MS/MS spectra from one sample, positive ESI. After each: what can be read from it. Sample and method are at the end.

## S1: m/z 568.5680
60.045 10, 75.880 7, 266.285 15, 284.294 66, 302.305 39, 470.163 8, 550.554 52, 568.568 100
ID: [M+H]+ of Cer 36:0;O2, C36H73NO3.
Assigned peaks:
- 568.568 precursor
- 302.305 C18H40NO2+
- 284.294 C18H38NO+
- 266.285 C18H36N+
- 60.045 C2H6NO+

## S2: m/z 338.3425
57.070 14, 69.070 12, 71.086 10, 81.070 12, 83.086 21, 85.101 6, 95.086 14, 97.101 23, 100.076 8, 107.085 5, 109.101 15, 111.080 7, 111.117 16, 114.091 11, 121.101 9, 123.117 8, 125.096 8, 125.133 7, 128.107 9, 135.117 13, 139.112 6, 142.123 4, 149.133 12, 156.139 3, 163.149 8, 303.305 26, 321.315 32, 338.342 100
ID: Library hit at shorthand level: FA 22:1 amide | C22H43NO | [M+H]+. The chain is known only by its carbons and double bonds. (fatty acid amide).
Assigned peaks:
- 338.342 precursor
- 321.315 C22H41O+ (NH3 lost)
- 303.305 C22H39+ (H2O + NH3 lost)
- 163.149 C12H19+
- 156.139 C9H18NO+
- 149.133 C11H17+
- 142.123 C8H16NO+
- 139.112 C9H15O+
- 135.117 C10H15+
- 128.107 C7H14NO+
- 125.133 C9H17+
- 125.096 C8H13O+
- 123.117 C9H15+
- 121.101 C9H13+
- 114.091 C6H12NO+
- 111.117 C8H15+
- 111.080 C7H11O+
- 109.101 C8H13+
- 107.085 C8H11+
- 100.076 C5H10NO+
- 97.101 C7H13+
- 95.086 C7H11+
- 85.101 C6H13+
- 83.086 C6H11+
- 81.070 C6H9+
- 71.086 C5H11+
- 69.070 C5H9+
- 57.070 C4H9+

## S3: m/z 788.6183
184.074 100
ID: Likely formula C44H86NO8P ([M+H]+, ion C44H87NO8P+). Likely class: Glycerophospholipids.
Assigned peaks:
- 184.074 C5H15NO4P+

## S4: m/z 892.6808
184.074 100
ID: phosphatidylcholine; PC 44:5; C52H94NO8P; [M+H]+. Only the total of carbons and double bonds is known.
Assigned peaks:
- 184.074 C5H15NO4P+

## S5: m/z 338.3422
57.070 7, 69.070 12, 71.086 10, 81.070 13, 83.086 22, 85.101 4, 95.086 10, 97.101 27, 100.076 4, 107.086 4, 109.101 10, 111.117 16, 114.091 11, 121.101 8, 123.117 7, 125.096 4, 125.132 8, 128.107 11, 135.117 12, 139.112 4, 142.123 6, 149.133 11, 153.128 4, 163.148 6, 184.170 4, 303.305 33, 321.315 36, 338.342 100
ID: FA 22:1 amide, C22H43NO, [M+H]+ (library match). The chain is known only by its carbons and double bonds. Compound class: fatty acid amide.
Assigned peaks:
- 338.342 precursor
- 321.315 C22H41O+ (NH3 lost)
- 303.305 C22H39+ (H2O + NH3 lost)
- 184.170 C11H22NO+
- 163.148 C12H19+
- 153.128 C10H17O+
- 149.133 C11H17+
- 142.123 C8H16NO+
- 139.112 C9H15O+
- 135.117 C10H15+
- 128.107 C7H14NO+
- 125.132 C9H17+
- 125.096 C8H13O+
- 123.117 C9H15+
- 121.101 C9H13+
- 114.091 C6H12NO+
- 111.117 C8H15+
- 109.101 C8H13+
- 107.086 C8H11+
- 100.076 C5H10NO+
- 97.101 C7H13+
- 95.086 C7H11+
- 85.101 C6H13+
- 83.086 C6H11+
- 81.070 C6H9+
- 71.086 C5H11+
- 69.070 C5H9+
- 57.070 C4H9+

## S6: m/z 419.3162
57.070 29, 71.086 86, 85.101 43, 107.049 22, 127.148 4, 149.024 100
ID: Level 4: C26H43O4+.
Assigned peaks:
- 149.024 C8H5O3+
- 127.148 C9H19+
- 107.049 C7H7O+
- 85.101 C6H13+
- 71.086 C5H11+
- 57.070 C4H9+

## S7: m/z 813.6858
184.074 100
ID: Likely formula C47H93N2O6P ([M+H]+, ion C47H94N2O6P+).
Assigned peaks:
- 184.074 C5H15NO4P+

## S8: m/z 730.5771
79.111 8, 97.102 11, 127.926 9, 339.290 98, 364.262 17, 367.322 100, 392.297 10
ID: Composition C41H81NO7P+; not identified further.
Assigned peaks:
- 392.297 C27H38NO+
- 367.322 C23H43O3+
- 364.262 C18H39NO4P+
- 339.290 C21H39O3+
- 97.102 C7H13+

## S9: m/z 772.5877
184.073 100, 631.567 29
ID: Composition C43H83NO8P+; not identified further.
Assigned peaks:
- 631.567 C41H75O4+
- 184.073 C5H15NO4P+

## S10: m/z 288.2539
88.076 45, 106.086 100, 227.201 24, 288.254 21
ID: [M+H]+, C16H33NO3, CCCCCCCCCCCC(=O)N(CCO)CCO, Lauryl diethanolamide [level 2] Chain isomers are possible. (Lipids and lipid-like molecules > Fatty Acyls).
Assigned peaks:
- 288.254 precursor
- 227.201 C14H27O2+ (C2H7NO lost)
- 106.086 C4H12NO2+
- 88.076 C4H10NO+

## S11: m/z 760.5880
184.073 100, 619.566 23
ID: Composition C42H83NO8P+; not identified further.
Assigned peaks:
- 619.566 C40H75O4+
- 184.073 C5H15NO4P+

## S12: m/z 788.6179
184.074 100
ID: Likely formula C44H86NO8P ([M+H]+, ion C44H87NO8P+). Likely class: Glycerophospholipids.
Assigned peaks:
- 184.074 C5H15NO4P+

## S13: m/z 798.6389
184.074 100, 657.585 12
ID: [M+H]+ of PC O-38:3, C46H88NO7P (rule-based lipid annotation).
Assigned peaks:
- 657.585 C43H77O4+
- 184.074 C5H15NO4P+

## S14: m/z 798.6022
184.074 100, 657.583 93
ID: Composition C45H85NO8P+; not identified further.
Assigned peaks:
- 657.583 C43H77O4+
- 184.074 C5H15NO4P+

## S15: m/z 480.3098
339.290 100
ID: Fragments are those of a lysophosphatidylethanolamine. Mass fits LPE 18:1, C23H46NO7P, as [M+H]+.
Assigned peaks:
- 339.290 C21H39O3+

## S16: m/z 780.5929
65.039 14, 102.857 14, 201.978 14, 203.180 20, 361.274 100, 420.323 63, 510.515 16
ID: Composition C45H83NO7P+; not identified further. Likely class: Glycerophospholipids.
Assigned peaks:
- 420.323 C22H47NO4P+
- 361.274 C23H37O3+
- 203.180 C15H23+
- 65.039 C5H5+

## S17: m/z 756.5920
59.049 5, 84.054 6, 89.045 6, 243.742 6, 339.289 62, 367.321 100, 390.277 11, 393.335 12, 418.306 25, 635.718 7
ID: Composition C43H83NO7P+; not identified further. Likely class: Glycerophospholipids.
Assigned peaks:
- 390.277 C20H41NO4P+
- 367.321 C23H43O3+
- 339.289 C21H39O3+
- 59.049 C3H7O+

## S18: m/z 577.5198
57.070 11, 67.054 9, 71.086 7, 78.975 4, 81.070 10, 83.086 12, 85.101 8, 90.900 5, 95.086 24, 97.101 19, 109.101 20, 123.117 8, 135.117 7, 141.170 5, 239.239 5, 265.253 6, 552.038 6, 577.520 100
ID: Composition C37H69O4+; not identified further. Likely class: Glycerolipids.
Assigned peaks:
- 577.520 precursor
- 265.253 C18H33O+
- 135.117 C10H15+
- 123.117 C9H15+
- 109.101 C8H13+
- 97.101 C7H13+
- 95.086 C7H11+
- 85.101 C6H13+
- 83.086 C6H11+
- 81.070 C6H9+
- 71.086 C5H11+
- 67.054 C5H7+
- 57.070 C4H9+

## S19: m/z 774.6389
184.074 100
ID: Lipid: PC O-36:1 (C44H88NO7P, [M+H]+). Only the total of carbons and double bonds is known.
Assigned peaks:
- 184.074 C5H15NO4P+

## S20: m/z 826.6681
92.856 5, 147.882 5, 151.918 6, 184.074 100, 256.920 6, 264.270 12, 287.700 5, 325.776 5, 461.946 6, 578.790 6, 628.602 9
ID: Lipid: PC O-40:3 (C48H92NO7P, [M+H]+).
Assigned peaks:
- 628.602 C42H78NO2+
- 264.270 C18H34N+
- 184.074 C5H15NO4P+

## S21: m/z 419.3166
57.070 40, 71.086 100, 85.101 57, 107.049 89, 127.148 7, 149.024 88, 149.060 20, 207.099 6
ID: Composition C26H43O4+; not identified further.
Assigned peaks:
- 149.060 C9H9O2+
- 149.024 C8H5O3+
- 127.148 C9H19+
- 107.049 C7H7O+
- 85.101 C6H13+
- 71.086 C5H11+
- 57.070 C4H9+

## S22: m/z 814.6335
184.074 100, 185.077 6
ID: Likely formula C46H88NO8P ([M+H]+, ion C46H89NO8P+). Likely class: Glycerophospholipids.
Assigned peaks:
- 184.074 C5H15NO4P+

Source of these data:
Organism or sample type: Homo sapiens
Instrument: Thermo Q Exactive Orbitrap
Study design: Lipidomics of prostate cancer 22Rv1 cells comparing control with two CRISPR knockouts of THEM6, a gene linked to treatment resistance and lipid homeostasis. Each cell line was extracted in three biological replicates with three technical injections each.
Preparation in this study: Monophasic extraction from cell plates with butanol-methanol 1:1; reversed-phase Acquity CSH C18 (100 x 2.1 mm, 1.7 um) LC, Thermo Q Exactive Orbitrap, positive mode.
Strain: 22Rv1
Genotype: THEM6 knockout 2 (CRISPR)
Extract: butanol-methanol 1:1
Material: prostate cancer cells
Data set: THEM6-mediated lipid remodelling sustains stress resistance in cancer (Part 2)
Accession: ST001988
